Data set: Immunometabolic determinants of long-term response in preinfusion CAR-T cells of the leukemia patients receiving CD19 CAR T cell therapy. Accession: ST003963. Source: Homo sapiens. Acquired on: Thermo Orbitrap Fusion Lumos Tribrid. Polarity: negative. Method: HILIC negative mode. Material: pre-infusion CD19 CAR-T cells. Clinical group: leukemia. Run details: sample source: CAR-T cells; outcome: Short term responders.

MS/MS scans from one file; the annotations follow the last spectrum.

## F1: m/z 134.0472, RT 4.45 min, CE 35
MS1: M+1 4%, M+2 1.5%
65.014:3[C3HN2- loss of C2H3N3] 68.025:1 92.025:11[C4H2N3- loss of CH2N2] 107.036:38[C4H3N4- loss of HCN] 134.047:100[C5H4N5- precursor]
## F2: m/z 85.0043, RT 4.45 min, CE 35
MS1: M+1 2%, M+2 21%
50.030:1 57.993:7[CNO2- loss of HCN] 68.001:2[C2N2O-•] 76.992:2 85.004:100[C2HN2O2- precursor]
## F3: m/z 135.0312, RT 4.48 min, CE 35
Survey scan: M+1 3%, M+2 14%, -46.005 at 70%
65.014:18[C3HN2- loss of C2H2N2O] 66.009:6 75.008:2 92.025:100[C4H2N3- loss of HNCO] 93.028:2 93.034:2 99.925:3 106.028:2 107.036:3 108.033:2 108.039:5 109.942:2 133.015:2 135.031:77[C5H3N4O- precursor]
## F4: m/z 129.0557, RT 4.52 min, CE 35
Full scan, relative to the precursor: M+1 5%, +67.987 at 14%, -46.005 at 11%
57.034:100[C3H5O- loss of C3H4O2] 58.030:15 59.014:99[C2H3O2- loss of C4H6O] 60.009:47 65.920:16 73.040:16 83.050:45[C5H7O- loss of CH2O2] 84.943:16 85.029:87[C4H5O2- loss of C2H4O] 85.066:37[C5H9O- loss of CO2] 87.009:80[C3H3O3- loss of C3H6] 101.024:20[C4H5O3- loss of C2H4] 111.045:23[C6H7O2- loss of H2O] 129.055:70[C6H9O3- precursor]
## F5: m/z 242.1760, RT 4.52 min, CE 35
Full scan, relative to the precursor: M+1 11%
59.014:40[C2H3O2-] 61.988:5 68.996:5 82.029:4[C4H4NO-] 103.920:4 110.024:15[C5H4NO2-] 112.985:7 126.056:5[C6H8NO2-] 181.159:27[C12H21O- loss of CH3NO2] 198.113:7[C10H16NO3- loss of C3H8] 200.057:4 224.164:7[C13H22NO2- loss of H2O] 225.149:36[C13H21O3- loss of NH3] 242.176:100[C13H24NO3- precursor]
## F6: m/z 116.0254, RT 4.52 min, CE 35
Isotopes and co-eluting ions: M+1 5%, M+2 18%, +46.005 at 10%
57.074:2 59.013:30 62.003:5[C4N- loss of C2H2N2] 63.051:2 64.019:2 65.014:14 72.045:5 74.024:5 89.014:65 98.024:7 99.925:2 116.025:100[C6H2N3- precursor]
## F7: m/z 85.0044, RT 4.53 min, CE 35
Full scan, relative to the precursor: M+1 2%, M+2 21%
52.046:2 57.993:5[CNO2- loss of HCN] 64.997:2 68.001:2[C2N2O-•] 85.004:100[C2HN2O2- precursor]
## F8: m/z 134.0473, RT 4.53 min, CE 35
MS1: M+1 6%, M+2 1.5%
65.014:3[C3HN2- loss of C2H3N3] 68.025:1 80.025:1[C3H2N3- loss of C2H2N2] 92.025:11[C4H2N3- loss of CH2N2] 107.036:39[C4H3N4- loss of HCN] 134.047:100[C5H4N5- precursor]
## F9: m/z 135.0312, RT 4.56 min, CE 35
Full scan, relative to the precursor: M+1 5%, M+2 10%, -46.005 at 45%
65.014:20[C3HN2- loss of C2H2N2O] 65.998:1 66.009:7 92.025:100[C4H2N3- loss of HNCO] 93.034:1 99.925:2 106.028:2 107.036:2 108.039:4 133.015:4 135.031:80[C5H3N4O- precursor]
## F10: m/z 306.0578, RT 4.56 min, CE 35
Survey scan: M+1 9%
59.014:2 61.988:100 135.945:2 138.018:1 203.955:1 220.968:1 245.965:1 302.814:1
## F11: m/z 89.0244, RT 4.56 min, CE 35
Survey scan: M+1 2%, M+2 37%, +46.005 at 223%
59.014:27[C2H3O2- loss of CH2O] 62.003:9 81.070:7 89.024:100[C3H5O3- precursor]
## F12: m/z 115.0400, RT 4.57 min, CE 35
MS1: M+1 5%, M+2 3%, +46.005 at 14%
57.073:7 59.014:65[C2H3O2- loss of C3H4O] 68.995:44 71.014:24[C3H3O2- loss of C2H4O] 71.050:100[C4H7O- loss of CO2] 73.041:11 87.056:9 97.029:14[C5H5O2- loss of H2O] 97.931:52 115.040:53[C5H7O3- precursor]

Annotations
F1 (134.0472): C5H5N5, seen as [M-H]-; assigned to Adenine, Nc1nc[nH]c2ncnc1-2.
Possible structures for C5H5N5 [M-H]- (probability): Adenine, Nc1nc[nH]c2ncnc1-2 0.95; other 0.05
F2 (85.0043): C2HN2O2-; most likely C2H2N2O2 as [M-H]-. No structure assigned.
F3 (135.0312): Ion formula C5H3N4O-; adduct and structure open.
F4 (129.0557): Ion formula C6H9O3-; adduct and structure open.
F5 (242.1760): Ion formula C13H24NO3-; adduct and structure open.
F6 (116.0254): C6H2N3-; most likely C6H3N3 as [M-H]-. No structure assigned.
Possible structures for C6H3N3 [M-H]- (probability): prop-2-ene-1,1,3-tricarbonitrile, N#CC=CC(C#N)C#N 0.12; 1H-pyrrole-3,4-dicarbonitrile, N#Cc1c[nH]cc1C#N 0.11; 1H-pyrrole-2,4-dicarbonitrile, N#Cc1c[nH]c(C#N)c1 0.03; other 0.74
F7 (85.0044): C2HN2O2-; most likely C2H2N2O2 as [M-H]-. No structure assigned.
Possible structures for C2H2N2O2 [M-H]- (probability): 1-cyano-N-hydroxyformamide, N#CC(=O)NO 0.24; Furoxan, [O-][n+]1ccno1 0.10; other 0.66
F8 (134.0473): [M-H]-, C5H5N5, Nc1ncnc2[nH]cnc12, Adenine [level 2]
F9 (135.0312): Ion formula C5H3N4O-; adduct and structure open.
F10 (306.0578): Level 4: C9H12N3O9-.
F11 (89.0244): C3H5O3-; most likely C3H6O3 as [M-H]-. No structure assigned.
Possible structures for C3H6O3 [M-H]- (probability): 3-hydroxypropionic acid, O=C(O)CCO 0.36; 3-(hydroxymethyl)oxiran-2-ol, OCC1OC1O 0.10; Methoxyacetic acid, COCC(=O)O 0.10; other 0.44
F12 (115.0400): Ion formula C5H7O3-; adduct and structure open.
